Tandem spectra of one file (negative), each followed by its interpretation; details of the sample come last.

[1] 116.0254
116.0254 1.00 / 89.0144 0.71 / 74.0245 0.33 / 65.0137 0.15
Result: Likely formula C6H3N3 ([M-H]-, ion C6H2N3-). Confidence 0.99. Observed at 667 s. Energy setting: 40.
Structure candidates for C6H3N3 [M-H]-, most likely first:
- prop-1-ene-1,1,3-tricarbonitrile, N#CCC=C(C#N)C#N, p=11%
- 1H-pyrrole-3,4-dicarbonitrile, N#Cc1c[nH]cc1C#N, p=4%
- 1H-pyrrole-2,3-dicarbonitrile, N#Cc1cc[nH]c1C#N, p=3%
- not listed, p=82%

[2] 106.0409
106.0413 1.00 C5H4N3- precursor / 65.0139 0.17 C3HN2- (loss of C2H3N) / 64.0186 0.09 C4H2N- (loss of CH2N2) / 79.0301 0.01 C4H3N2- (loss of HCN) / 50.0355 0.01 / 54.9340 0.01
Result: Likely formula C5H5N3 ([M-H]-, ion C5H4N3-). Confidence 0.98. Observed at 669 s. Energy setting: 40.
Structure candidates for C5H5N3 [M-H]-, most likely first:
- 2-(1-aminoethylidene)propanedinitrile, CC(N)=C(C#N)C#N, p=6%
- CC(CC#N)=NC#N (in silico), p=5%
- not listed, p=89%

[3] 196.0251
181.0016 1.00 / 135.0091 0.49 / 196.0250 0.28 C8H6NO5- precursor / 153.0182 0.10 / 125.0245 0.09 C6H5O3- (loss of C2HNO2)
Result: Likely formula C8H7NO5 ([M-H]-, ion C8H6NO5-). Confidence 1.00. Observed at 673 s. Energy setting: 40.
Structure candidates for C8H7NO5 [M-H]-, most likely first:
- 5-Nitrovanillin, COc1cc(C=O)cc([N+](=O)[O-])c1O, p=57%
- not listed, p=43%

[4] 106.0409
106.0412 1.00 C5H4N3- precursor / 65.0138 0.14 C3HN2- (loss of C2H3N) / 64.0186 0.12 C4H2N- (loss of CH2N2) / 95.9710 0.01
Result: Likely formula C5H5N3 ([M-H]-, ion C5H4N3-). Confidence 0.95. Observed at 680 s. Energy setting: 40.
Structure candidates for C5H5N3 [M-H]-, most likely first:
- 5H-imidazo[1,2-b]pyrazole, c1cn2[nH]ccc2n1, p=14%
- not listed, p=86%

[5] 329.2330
329.2321 1.00 C18H33O5- precursor / 99.0814 0.23 C6H11O- / 201.1126 0.19 C10H17O4- / 199.1337 0.16 C11H19O3- / 127.1129 0.15 C8H15O- / 162.1346 0.05
Result: Composition C18H33O5-; not identified further. Confidence 0.96. Observed at 684 s. Energy setting: 40.

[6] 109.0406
67.0295 1.00 C3H3N2- (loss of C2H2O) / 109.0407 0.35 C5H5N2O- precursor / 82.0295 0.20 C4H4NO- (loss of HCN) / 68.0139 0.13 C3H2NO- (loss of C2H3N)
Result: Likely formula C5H6N2O ([M-H]-, ion C5H5N2O-). Confidence 0.98. Observed at 686 s. Energy setting: 40.
Structure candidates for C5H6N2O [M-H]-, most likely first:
- N-[(Z)-2-cyanoethenyl]acetamide, CC(=O)NC=CC#N, p=43%
- N-(1-cyanoethenyl)acetamide, C=C(C#N)NC(C)=O, p=8%
- not listed, p=49%

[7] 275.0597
180.0791 1.00 C10H12O3-• / 195.1029 0.39 C11H15O3- (loss of SO3) / 92.0880 0.16 / 275.0616 0.15 C11H15O6S- precursor / 79.9569 0.10 / 128.1395 0.07 / 153.1390 0.07 / 59.9581 0.07
Result: Likely formula C11H16O6S ([M-H]-, ion C11H15O6S-). Class: Organic sulfuric acids and derivatives. Confidence 0.98. Observed at 689 s. Energy setting: 40.

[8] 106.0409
106.0412 1.00 C5H4N3- precursor / 65.0139 0.18 C3HN2- (loss of C2H3N) / 64.0186 0.12 C4H2N- (loss of CH2N2) / 79.0296 0.01 C4H3N2- (loss of HCN)
Result: Likely formula C5H5N3 ([M-H]-, ion C5H4N3-). Confidence 0.98. Observed at 690 s. Energy setting: 40.
Structure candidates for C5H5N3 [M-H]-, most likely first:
- 2-(1-aminoethylidene)propanedinitrile, CC(N)=C(C#N)C#N, p=6%
- CC(CC#N)=NC#N (in silico), p=5%
- not listed, p=89%

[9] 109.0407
67.0295 1.00 C3H3N2- (loss of C2H2O) / 109.0408 0.51 C5H5N2O- precursor / 82.0296 0.21 C4H4NO- (loss of HCN) / 100.8748 0.09 / 58.0292 0.09 / 68.0138 0.08 C3H2NO- (loss of C2H3N)
Result: Likely formula C5H6N2O ([M-H]-, ion C5H5N2O-). Confidence 0.98. Observed at 698 s. Energy setting: 40.
Structure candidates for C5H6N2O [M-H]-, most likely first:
- N-[(Z)-2-cyanoethenyl]acetamide, CC(=O)NC=CC#N, p=31%
- N-(1-cyanoethenyl)acetamide, C=C(C#N)NC(C)=O, p=12%
- 1-Acetylimidazole, CC(=O)n1ccnc1, p=4%
- not listed, p=53%

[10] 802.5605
279.2342 1.00 / 255.2346 0.31 / 742.5396 0.22 C41H77NO8P- (loss of C2H4O2) / 782.3480 0.16 / 276.2426 0.13
Result: PC 16:0_18:2, C42H80NO8P, [M+HCOO]-; phosphatidylcholine by its class-specific fragments. Observed at 700 s. Energy setting: 40.

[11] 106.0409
106.0409 1.00 C5H4N3- precursor / 65.0139 0.19 C3HN2- (loss of C2H3N) / 64.0187 0.12 C4H2N- (loss of CH2N2) / 68.9545 0.01
Result: Likely formula C5H5N3 ([M-H]-, ion C5H4N3-). Confidence 0.94. Observed at 701 s. Energy setting: 40.

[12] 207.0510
161.0448 1.00 C6H9O5- (loss of CH2O2) / 73.0290 0.97 C3H5O2- / 76.9337 0.69 / 173.0909 0.63 / 53.9304 0.59
Result: Composition C7H11O7-; not identified further. Confidence 1.00. Observed at 702 s. Energy setting: 40.

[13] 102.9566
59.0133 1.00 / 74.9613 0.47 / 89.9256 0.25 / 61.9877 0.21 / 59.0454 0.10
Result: Unknown. Observed at 705 s. Energy setting: 40.

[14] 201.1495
155.1445 1.00 C10H19O- (loss of CH2O2) / 201.1500 0.79 C11H21O3- precursor / 59.0130 0.40 C2H3O2- / 184.0597 0.20
Result: Composition C11H21O3-; not identified further. Confidence 1.00. Observed at 706 s. Energy setting: 40.

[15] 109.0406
67.0296 1.00 C3H3N2- (loss of C2H2O) / 109.0408 0.19 C5H5N2O- precursor / 82.0295 0.18 C4H4NO- (loss of HCN) / 73.9201 0.09 / 84.8831 0.08
Result: Likely formula C5H6N2O ([M-H]-, ion C5H5N2O-). Confidence 0.98. Observed at 708 s. Energy setting: 40.
Structure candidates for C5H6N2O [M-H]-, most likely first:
- 1-Acetylimidazole, CC(=O)n1ccnc1, p=30%
- not listed, p=70%

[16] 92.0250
65.0139 1.00 C3HN2- (loss of HCN) / 92.0250 0.46 C4H2N3- precursor
Result: Likely formula C4H3N3 ([M-H]-, ion C4H2N3-). Confidence 0.97. Observed at 710 s. Energy setting: 40.

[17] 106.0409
106.0409 1.00 C5H4N3- precursor / 65.0139 0.15 C3HN2- (loss of C2H3N) / 64.0187 0.09 C4H2N- (loss of CH2N2) / 104.1100 0.02 / 62.9355 0.02
Result: Likely formula C5H5N3 ([M-H]-, ion C5H4N3-). Confidence 0.95. Observed at 712 s. Energy setting: 40.
Structure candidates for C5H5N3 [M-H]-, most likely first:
- 5H-imidazo[1,2-b]pyrazole, c1cn2[nH]ccc2n1, p=14%
- not listed, p=86%

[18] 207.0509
73.0289 1.00 C3H5O2- / 161.0449 0.47 C6H9O5- (loss of CH2O2) / 58.9187 0.44 / 103.0017 0.43
Result: Composition C7H11O7-; not identified further. Confidence 0.98. Observed at 714 s. Energy setting: 40.

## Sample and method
Organism or sample type: Canis lupus familiaris
Acquired on: Thermo Q Exactive Orbitrap
Study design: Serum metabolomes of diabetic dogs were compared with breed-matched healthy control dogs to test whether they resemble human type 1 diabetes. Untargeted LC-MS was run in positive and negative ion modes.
Material: serum
Sample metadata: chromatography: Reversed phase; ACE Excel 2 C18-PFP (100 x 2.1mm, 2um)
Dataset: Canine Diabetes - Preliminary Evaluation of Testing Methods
